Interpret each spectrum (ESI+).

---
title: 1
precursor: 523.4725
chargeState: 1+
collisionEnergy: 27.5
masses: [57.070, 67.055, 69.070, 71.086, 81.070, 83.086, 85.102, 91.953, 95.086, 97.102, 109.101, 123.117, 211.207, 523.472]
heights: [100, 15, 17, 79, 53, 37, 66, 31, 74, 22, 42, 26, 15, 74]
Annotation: Likely formula C33H64O5 ([M+H-H2O]+, ion C33H63O4+). Class: Glycerolipids. Retention 22.1 min.
Assigned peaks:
- 57.070 C4H9+
- 67.055 C5H7+
- 69.070 C5H9+
- 71.086 C5H11+
- 81.070 C6H9+
- 83.086 C6H11+
- 85.102 C6H13+
- 95.086 C7H11+
- 97.102 C7H13+
- 109.101 C8H13+
- 123.117 C9H15+
- 211.207 C14H27O+
- 523.472 precursor

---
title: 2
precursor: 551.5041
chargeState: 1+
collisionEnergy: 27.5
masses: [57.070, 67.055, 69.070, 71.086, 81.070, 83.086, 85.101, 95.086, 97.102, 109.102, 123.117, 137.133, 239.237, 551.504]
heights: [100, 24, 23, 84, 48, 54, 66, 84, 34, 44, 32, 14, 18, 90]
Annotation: The ion is C35H67O4+. Class: Glycerolipids. Retention 22.2 min.
Assigned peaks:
- 57.070 C4H9+
- 67.055 C5H7+
- 69.070 C5H9+
- 71.086 C5H11+
- 81.070 C6H9+
- 83.086 C6H11+
- 85.101 C6H13+
- 95.086 C7H11+
- 97.102 C7H13+
- 109.102 C8H13+
- 123.117 C9H15+
- 137.133 C10H17+
- 239.237 C16H31O+
- 551.504 precursor

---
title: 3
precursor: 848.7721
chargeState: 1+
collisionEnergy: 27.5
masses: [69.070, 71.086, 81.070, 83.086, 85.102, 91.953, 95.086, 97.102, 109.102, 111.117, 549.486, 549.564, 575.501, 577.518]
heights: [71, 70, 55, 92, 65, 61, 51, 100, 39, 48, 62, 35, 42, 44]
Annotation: Level 3: TG 50:2 | C53H98O6 | [M+NH4]+. Only the total of carbons and double bonds is known. Retention 22.2 min.
Assigned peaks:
- 69.070 C5H9+
- 71.086 C5H11+
- 81.070 C6H9+
- 83.086 C6H11+
- 85.102 C6H13+
- 95.086 C7H11+
- 97.102 C7H13+
- 109.102 C8H13+
- 111.117 C8H15+
- 549.486 C35H65O4+
- 549.564 C37H73O2+
- 575.501 C37H67O4+
- 577.518 C37H69O4+

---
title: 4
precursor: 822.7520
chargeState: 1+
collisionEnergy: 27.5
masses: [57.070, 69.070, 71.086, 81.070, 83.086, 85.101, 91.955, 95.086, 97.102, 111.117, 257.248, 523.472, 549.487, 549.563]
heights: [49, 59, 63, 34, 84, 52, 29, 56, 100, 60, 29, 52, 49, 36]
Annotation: Lipid: TG 48:1 (C51H96O6, [M+NH4]+). Retention 22.3 min.
Assigned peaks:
- 57.070 C4H9+
- 69.070 C5H9+
- 71.086 C5H11+
- 81.070 C6H9+
- 83.086 C6H11+
- 85.101 C6H13+
- 95.086 C7H11+
- 97.102 C7H13+
- 111.117 C8H15+
- 257.248 C16H33O2+
- 523.472 C33H63O4+
- 549.487 C35H65O4+
- 549.563 C37H73O2+

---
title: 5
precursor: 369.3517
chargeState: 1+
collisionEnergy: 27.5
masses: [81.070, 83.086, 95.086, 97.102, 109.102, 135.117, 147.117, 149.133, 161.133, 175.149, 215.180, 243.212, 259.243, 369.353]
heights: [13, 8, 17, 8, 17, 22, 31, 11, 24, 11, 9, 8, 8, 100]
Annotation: The ion is C27H45+. Class: Steroids and steroid derivatives. Retention 22.4 min.
Assigned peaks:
- 81.070 C6H9+
- 83.086 C6H11+
- 95.086 C7H11+
- 97.102 C7H13+
- 109.102 C8H13+
- 135.117 C10H15+
- 147.117 C11H15+
- 149.133 C11H17+
- 161.133 C12H17+
- 175.149 C13H19+
- 215.180 C16H23+
- 243.212 C18H27+
- 259.243 C19H31+
- 369.353 precursor

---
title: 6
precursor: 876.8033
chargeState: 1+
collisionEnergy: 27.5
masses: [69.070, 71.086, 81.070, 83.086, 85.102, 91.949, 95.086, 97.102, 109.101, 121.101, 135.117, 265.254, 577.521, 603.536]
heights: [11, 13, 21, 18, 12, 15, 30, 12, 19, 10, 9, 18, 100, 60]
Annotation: Level 3: TG 52:2 | C55H102O6 | [M+NH4]+. Only the total of carbons and double bonds is known. Retention 22.4 min.
Assigned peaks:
- 69.070 C5H9+
- 71.086 C5H11+
- 81.070 C6H9+
- 83.086 C6H11+
- 85.102 C6H13+
- 95.086 C7H11+
- 97.102 C7H13+
- 109.101 C8H13+
- 121.101 C9H13+
- 135.117 C10H15+
- 265.254 C18H33O+
- 577.521 C37H69O4+
- 603.536 C39H71O4+

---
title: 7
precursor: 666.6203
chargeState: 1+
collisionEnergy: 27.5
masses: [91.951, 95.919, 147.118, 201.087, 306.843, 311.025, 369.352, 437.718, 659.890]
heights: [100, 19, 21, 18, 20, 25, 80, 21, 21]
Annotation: Lipid: CE 18:2 (C45H76O2, [M+NH4]+). Retention 22.5 min.
Assigned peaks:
- 147.118 C11H15+
- 369.352 C27H45+

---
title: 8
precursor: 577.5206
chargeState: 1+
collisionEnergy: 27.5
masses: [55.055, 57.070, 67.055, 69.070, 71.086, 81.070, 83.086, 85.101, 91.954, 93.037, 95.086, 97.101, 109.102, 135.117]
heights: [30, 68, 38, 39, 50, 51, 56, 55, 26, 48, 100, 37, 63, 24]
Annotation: The ion is C37H69O4+. Class: Glycerolipids. Retention 22.5 min.
Assigned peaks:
- 55.055 C4H7+
- 57.070 C4H9+
- 67.055 C5H7+
- 69.070 C5H9+
- 71.086 C5H11+
- 81.070 C6H9+
- 83.086 C6H11+
- 85.101 C6H13+
- 95.086 C7H11+
- 97.101 C7H13+
- 109.102 C8H13+
- 135.117 C10H15+

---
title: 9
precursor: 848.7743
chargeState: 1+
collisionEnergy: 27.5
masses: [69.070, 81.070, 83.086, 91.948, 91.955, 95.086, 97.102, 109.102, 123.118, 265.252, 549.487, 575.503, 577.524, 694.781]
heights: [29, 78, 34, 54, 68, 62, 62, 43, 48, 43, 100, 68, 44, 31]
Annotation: triacylglycerol; TG 50:2; C53H98O6; [M+NH4]+. Retention 22.6 min.
Assigned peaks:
- 69.070 C5H9+
- 81.070 C6H9+
- 83.086 C6H11+
- 95.086 C7H11+
- 97.102 C7H13+
- 109.102 C8H13+
- 123.118 C9H15+
- 265.252 C18H33O+
- 549.487 C35H65O4+
- 575.503 C37H67O4+
- 577.524 C37H69O4+

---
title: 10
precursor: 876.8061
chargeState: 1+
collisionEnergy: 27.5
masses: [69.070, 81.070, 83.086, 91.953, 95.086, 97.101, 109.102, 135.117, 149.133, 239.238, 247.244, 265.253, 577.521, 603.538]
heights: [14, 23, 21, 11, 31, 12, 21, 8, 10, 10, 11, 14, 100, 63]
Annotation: [M+NH4]+ of TG 52:2, C55H102O6 (rule-based lipid annotation). Retention 22.8 min.
Assigned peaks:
- 69.070 C5H9+
- 81.070 C6H9+
- 83.086 C6H11+
- 95.086 C7H11+
- 97.101 C7H13+
- 109.102 C8H13+
- 135.117 C10H15+
- 149.133 C11H17+
- 239.238 C16H31O+
- 247.244 C18H31+
- 265.253 C18H33O+
- 577.521 C37H69O4+
- 603.538 C39H71O4+

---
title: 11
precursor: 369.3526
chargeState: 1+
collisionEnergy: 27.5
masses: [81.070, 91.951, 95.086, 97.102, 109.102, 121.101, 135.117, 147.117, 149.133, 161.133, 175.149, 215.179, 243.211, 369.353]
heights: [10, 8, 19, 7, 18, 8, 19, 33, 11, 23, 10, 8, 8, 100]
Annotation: The ion is C27H45+. Class: Steroids and steroid derivatives. Retention 22.8 min.
Assigned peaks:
- 81.070 C6H9+
- 95.086 C7H11+
- 97.102 C7H13+
- 109.102 C8H13+
- 121.101 C9H13+
- 135.117 C10H15+
- 147.117 C11H15+
- 149.133 C11H17+
- 161.133 C12H17+
- 175.149 C13H19+
- 215.179 C16H23+
- 243.211 C18H27+
- 369.353 precursor

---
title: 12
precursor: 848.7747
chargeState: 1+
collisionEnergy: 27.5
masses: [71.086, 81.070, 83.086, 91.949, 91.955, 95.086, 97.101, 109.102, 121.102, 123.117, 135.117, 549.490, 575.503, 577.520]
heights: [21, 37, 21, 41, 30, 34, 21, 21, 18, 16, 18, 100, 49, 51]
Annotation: Lipid: TG 50:2 (C53H98O6, [M+NH4]+). Retention 23.0 min.
Assigned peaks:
- 71.086 C5H11+
- 81.070 C6H9+
- 83.086 C6H11+
- 95.086 C7H11+
- 97.101 C7H13+
- 109.102 C8H13+
- 121.102 C9H13+
- 123.117 C9H15+
- 135.117 C10H15+
- 549.490 C35H65O4+
- 575.503 C37H67O4+
- 577.520 C37H69O4+

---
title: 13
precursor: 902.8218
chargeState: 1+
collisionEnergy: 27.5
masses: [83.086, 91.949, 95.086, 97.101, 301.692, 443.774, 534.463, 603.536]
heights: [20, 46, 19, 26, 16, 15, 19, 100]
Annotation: Level 3: TG 54:3 | C57H104O6 | [M+NH4]+. Retention 23.0 min.
Assigned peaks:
- 83.086 C6H11+
- 95.086 C7H11+
- 97.101 C7H13+
- 603.536 C39H71O4+

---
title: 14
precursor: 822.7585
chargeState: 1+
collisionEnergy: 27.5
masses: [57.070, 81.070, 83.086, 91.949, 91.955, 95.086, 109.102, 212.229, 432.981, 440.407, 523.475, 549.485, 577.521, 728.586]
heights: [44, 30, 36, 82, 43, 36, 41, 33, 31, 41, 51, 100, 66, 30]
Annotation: Lipid: TG 48:1 (C51H96O6, [M+NH4]+). Retention 23.0 min.
Assigned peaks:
- 57.070 C4H9+
- 81.070 C6H9+
- 83.086 C6H11+
- 95.086 C7H11+
- 109.102 C8H13+
- 523.475 C33H63O4+
- 577.521 C37H69O4+

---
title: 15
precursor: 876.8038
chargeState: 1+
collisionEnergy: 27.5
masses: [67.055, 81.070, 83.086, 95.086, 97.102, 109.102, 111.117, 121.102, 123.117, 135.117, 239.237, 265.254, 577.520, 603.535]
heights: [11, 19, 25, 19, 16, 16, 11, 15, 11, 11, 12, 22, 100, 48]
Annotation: [M+NH4]+ of TG 52:2, C55H102O6 (rule-based lipid annotation). Retention 23.1 min.
Assigned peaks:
- 67.055 C5H7+
- 81.070 C6H9+
- 83.086 C6H11+
- 95.086 C7H11+
- 97.102 C7H13+
- 109.102 C8H13+
- 111.117 C8H15+
- 121.102 C9H13+
- 123.117 C9H15+
- 135.117 C10H15+
- 239.237 C16H31O+
- 265.254 C18H33O+
- 577.520 C37H69O4+
- 603.535 C39H71O4+

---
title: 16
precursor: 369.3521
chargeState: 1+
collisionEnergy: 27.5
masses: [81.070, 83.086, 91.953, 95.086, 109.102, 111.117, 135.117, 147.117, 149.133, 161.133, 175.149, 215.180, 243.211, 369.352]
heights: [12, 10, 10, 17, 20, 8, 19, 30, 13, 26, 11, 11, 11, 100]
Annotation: The ion is C27H45+. Class: Steroids and steroid derivatives. Retention 23.1 min.
Assigned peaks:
- 81.070 C6H9+
- 83.086 C6H11+
- 95.086 C7H11+
- 109.102 C8H13+
- 111.117 C8H15+
- 135.117 C10H15+
- 147.117 C11H15+
- 149.133 C11H17+
- 161.133 C12H17+
- 175.149 C13H19+
- 215.180 C16H23+
- 243.211 C18H27+
- 369.352 precursor

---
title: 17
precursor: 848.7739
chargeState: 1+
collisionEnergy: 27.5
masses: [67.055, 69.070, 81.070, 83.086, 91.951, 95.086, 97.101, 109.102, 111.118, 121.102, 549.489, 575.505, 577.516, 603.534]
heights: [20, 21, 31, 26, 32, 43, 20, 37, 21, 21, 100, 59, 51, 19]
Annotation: triacylglycerol; TG 50:2; C53H98O6; [M+NH4]+. Retention 23.3 min.
Assigned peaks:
- 67.055 C5H7+
- 69.070 C5H9+
- 81.070 C6H9+
- 83.086 C6H11+
- 95.086 C7H11+
- 97.101 C7H13+
- 109.102 C8H13+
- 111.118 C8H15+
- 121.102 C9H13+
- 549.489 C35H65O4+
- 575.505 C37H67O4+
- 577.516 C37H69O4+
- 603.534 C39H71O4+

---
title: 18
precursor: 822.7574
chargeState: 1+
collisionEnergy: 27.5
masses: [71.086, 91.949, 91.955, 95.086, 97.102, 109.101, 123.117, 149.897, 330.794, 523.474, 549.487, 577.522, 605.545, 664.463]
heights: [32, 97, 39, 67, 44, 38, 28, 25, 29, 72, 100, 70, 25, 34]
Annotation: Lipid: TG 48:1 (C51H96O6, [M+NH4]+). Retention 23.4 min.
Assigned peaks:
- 71.086 C5H11+
- 95.086 C7H11+
- 97.102 C7H13+
- 109.101 C8H13+
- 123.117 C9H15+
- 523.474 C33H63O4+
- 549.487 C35H65O4+
- 577.522 C37H69O4+

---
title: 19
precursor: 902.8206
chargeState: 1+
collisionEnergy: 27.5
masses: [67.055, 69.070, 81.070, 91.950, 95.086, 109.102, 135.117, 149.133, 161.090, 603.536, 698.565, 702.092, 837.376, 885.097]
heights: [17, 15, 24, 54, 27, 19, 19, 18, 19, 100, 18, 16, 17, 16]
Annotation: Level 3: TG 54:3 | C57H104O6 | [M+NH4]+. Retention 23.4 min.
Assigned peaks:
- 67.055 C5H7+
- 69.070 C5H9+
- 81.070 C6H9+
- 95.086 C7H11+
- 109.102 C8H13+
- 135.117 C10H15+
- 149.133 C11H17+
- 603.536 C39H71O4+

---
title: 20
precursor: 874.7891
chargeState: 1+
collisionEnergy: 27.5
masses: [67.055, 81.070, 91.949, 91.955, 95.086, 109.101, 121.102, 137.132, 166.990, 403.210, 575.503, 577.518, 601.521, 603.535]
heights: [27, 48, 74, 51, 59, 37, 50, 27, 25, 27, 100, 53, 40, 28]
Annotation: [M+NH4]+ of TG 52:3, C55H100O6 (rule-based lipid annotation). Retention 23.4 min.
Assigned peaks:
- 67.055 C5H7+
- 81.070 C6H9+
- 95.086 C7H11+
- 109.101 C8H13+
- 121.102 C9H13+
- 137.132 C10H17+
- 575.503 C37H67O4+
- 577.518 C37H69O4+
- 601.521 C39H69O4+
- 603.535 C39H71O4+

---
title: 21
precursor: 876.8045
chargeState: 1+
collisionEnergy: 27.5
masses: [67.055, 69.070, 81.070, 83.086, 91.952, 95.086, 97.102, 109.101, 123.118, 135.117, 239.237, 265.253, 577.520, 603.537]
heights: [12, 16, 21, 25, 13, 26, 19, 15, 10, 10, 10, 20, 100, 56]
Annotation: triacylglycerol; TG 52:2; C55H102O6; [M+NH4]+. Only the total of carbons and double bonds is known. Retention 23.5 min.
Assigned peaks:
- 67.055 C5H7+
- 69.070 C5H9+
- 81.070 C6H9+
- 83.086 C6H11+
- 95.086 C7H11+
- 97.102 C7H13+
- 109.101 C8H13+
- 123.118 C9H15+
- 135.117 C10H15+
- 239.237 C16H31O+
- 265.253 C18H33O+
- 577.520 C37H69O4+
- 603.537 C39H71O4+

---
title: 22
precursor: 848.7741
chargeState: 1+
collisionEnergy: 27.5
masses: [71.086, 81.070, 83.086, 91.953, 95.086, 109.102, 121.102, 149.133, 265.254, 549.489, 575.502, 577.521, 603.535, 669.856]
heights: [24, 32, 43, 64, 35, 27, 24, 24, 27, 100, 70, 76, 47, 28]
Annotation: triacylglycerol; TG 50:2; C53H98O6; [M+NH4]+. Retention 23.7 min.
Assigned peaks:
- 71.086 C5H11+
- 81.070 C6H9+
- 83.086 C6H11+
- 95.086 C7H11+
- 109.102 C8H13+
- 121.102 C9H13+
- 149.133 C11H17+
- 265.254 C18H33O+
- 549.489 C35H65O4+
- 575.502 C37H67O4+
- 577.521 C37H69O4+
- 603.535 C39H71O4+

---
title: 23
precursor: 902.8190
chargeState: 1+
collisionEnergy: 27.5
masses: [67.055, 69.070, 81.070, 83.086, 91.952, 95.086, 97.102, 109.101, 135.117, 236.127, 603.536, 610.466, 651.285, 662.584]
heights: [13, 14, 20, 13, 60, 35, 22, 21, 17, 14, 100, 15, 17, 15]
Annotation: Level 3: TG 54:3 | C57H104O6 | [M+NH4]+. Retention 23.8 min.
Assigned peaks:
- 67.055 C5H7+
- 69.070 C5H9+
- 81.070 C6H9+
- 83.086 C6H11+
- 95.086 C7H11+
- 97.102 C7H13+
- 109.101 C8H13+
- 135.117 C10H15+
- 603.536 C39H71O4+

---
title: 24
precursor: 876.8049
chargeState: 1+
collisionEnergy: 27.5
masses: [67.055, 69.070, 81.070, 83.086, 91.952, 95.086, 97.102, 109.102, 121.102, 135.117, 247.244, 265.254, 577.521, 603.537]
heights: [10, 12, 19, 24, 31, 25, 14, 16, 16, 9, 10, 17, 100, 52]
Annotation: triacylglycerol; TG 52:2; C55H102O6; [M+NH4]+. Retention 23.9 min.
Assigned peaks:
- 67.055 C5H7+
- 69.070 C5H9+
- 81.070 C6H9+
- 83.086 C6H11+
- 95.086 C7H11+
- 97.102 C7H13+
- 109.102 C8H13+
- 121.102 C9H13+
- 135.117 C10H15+
- 247.244 C18H31+
- 265.254 C18H33O+
- 577.521 C37H69O4+
- 603.537 C39H71O4+

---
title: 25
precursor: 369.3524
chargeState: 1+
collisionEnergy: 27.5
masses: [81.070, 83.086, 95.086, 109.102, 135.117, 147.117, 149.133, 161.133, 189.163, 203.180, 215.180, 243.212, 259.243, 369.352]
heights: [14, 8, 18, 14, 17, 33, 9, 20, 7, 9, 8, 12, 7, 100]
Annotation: The ion is C27H45+. Class: Steroids and steroid derivatives. Retention 23.9 min.
Assigned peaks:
- 81.070 C6H9+
- 83.086 C6H11+
- 95.086 C7H11+
- 109.102 C8H13+
- 135.117 C10H15+
- 147.117 C11H15+
- 149.133 C11H17+
- 161.133 C12H17+
- 189.163 C14H21+
- 203.180 C15H23+
- 215.180 C16H23+
- 243.212 C18H27+
- 259.243 C19H31+
- 369.352 precursor

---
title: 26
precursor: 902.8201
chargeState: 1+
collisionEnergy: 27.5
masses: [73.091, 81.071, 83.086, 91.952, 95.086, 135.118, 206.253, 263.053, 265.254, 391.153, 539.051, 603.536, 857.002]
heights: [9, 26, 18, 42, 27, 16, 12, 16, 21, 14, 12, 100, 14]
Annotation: Lipid: TG 54:3 (C57H104O6, [M+NH4]+). Retention 24.1 min.
Assigned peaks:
- 81.071 C6H9+
- 83.086 C6H11+
- 95.086 C7H11+
- 135.118 C10H15+
- 265.254 C18H33O+
- 603.536 C39H71O4+

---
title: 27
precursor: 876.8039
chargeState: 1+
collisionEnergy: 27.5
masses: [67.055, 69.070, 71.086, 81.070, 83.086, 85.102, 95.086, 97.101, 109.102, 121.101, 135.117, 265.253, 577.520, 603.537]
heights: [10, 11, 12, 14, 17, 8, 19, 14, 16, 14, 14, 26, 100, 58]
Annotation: Lipid: TG 52:2 (C55H102O6, [M+NH4]+). Retention 24.2 min.
Assigned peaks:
- 67.055 C5H7+
- 69.070 C5H9+
- 71.086 C5H11+
- 81.070 C6H9+
- 83.086 C6H11+
- 85.102 C6H13+
- 95.086 C7H11+
- 97.101 C7H13+
- 109.102 C8H13+
- 121.101 C9H13+
- 135.117 C10H15+
- 265.253 C18H33O+
- 577.520 C37H69O4+
- 603.537 C39H71O4+

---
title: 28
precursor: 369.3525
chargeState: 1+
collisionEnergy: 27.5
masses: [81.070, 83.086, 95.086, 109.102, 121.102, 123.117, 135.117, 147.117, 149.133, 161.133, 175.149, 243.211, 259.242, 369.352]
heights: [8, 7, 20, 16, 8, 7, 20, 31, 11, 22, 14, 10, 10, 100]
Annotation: The ion is C27H45+. Class: Steroids and steroid derivatives. Retention 24.3 min.
Assigned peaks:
- 81.070 C6H9+
- 83.086 C6H11+
- 95.086 C7H11+
- 109.102 C8H13+
- 121.102 C9H13+
- 123.117 C9H15+
- 135.117 C10H15+
- 147.117 C11H15+
- 149.133 C11H17+
- 161.133 C12H17+
- 175.149 C13H19+
- 243.211 C18H27+
- 259.242 C19H31+
- 369.352 precursor

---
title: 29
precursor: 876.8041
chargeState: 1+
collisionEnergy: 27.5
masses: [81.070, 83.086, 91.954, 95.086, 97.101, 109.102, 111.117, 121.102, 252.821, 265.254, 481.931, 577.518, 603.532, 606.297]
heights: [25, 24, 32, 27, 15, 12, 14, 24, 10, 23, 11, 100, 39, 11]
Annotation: [M+NH4]+ of TG 52:2, C55H102O6 (rule-based lipid annotation). Retention 24.6 min.
Assigned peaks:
- 81.070 C6H9+
- 83.086 C6H11+
- 95.086 C7H11+
- 97.101 C7H13+
- 109.102 C8H13+
- 111.117 C8H15+
- 121.102 C9H13+
- 265.254 C18H33O+
- 577.518 C37H69O4+
- 603.532 C39H71O4+

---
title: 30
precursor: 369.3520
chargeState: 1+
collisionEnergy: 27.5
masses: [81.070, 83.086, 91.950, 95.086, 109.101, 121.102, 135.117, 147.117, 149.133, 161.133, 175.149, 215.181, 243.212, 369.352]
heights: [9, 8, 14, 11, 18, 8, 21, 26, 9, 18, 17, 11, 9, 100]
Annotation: The ion is C27H45+. Class: Steroids and steroid derivatives. Retention 24.6 min.
Assigned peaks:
- 81.070 C6H9+
- 83.086 C6H11+
- 95.086 C7H11+
- 109.101 C8H13+
- 121.102 C9H13+
- 135.117 C10H15+
- 147.117 C11H15+
- 149.133 C11H17+
- 161.133 C12H17+
- 175.149 C13H19+
- 215.181 C16H23+
- 243.212 C18H27+
- 369.352 precursor

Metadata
Sample origin: Mus musculus
MS platform: Thermo Q Exactive Orbitrap
This injection: medium: linoleic acid-enriched diet; material: blood plasma; treatment: vehicle; chromatography: Reversed phase; Thermo Acclaim C30 (150 x 2.1mm,3um); diet: LA; sample source: Plasma
Data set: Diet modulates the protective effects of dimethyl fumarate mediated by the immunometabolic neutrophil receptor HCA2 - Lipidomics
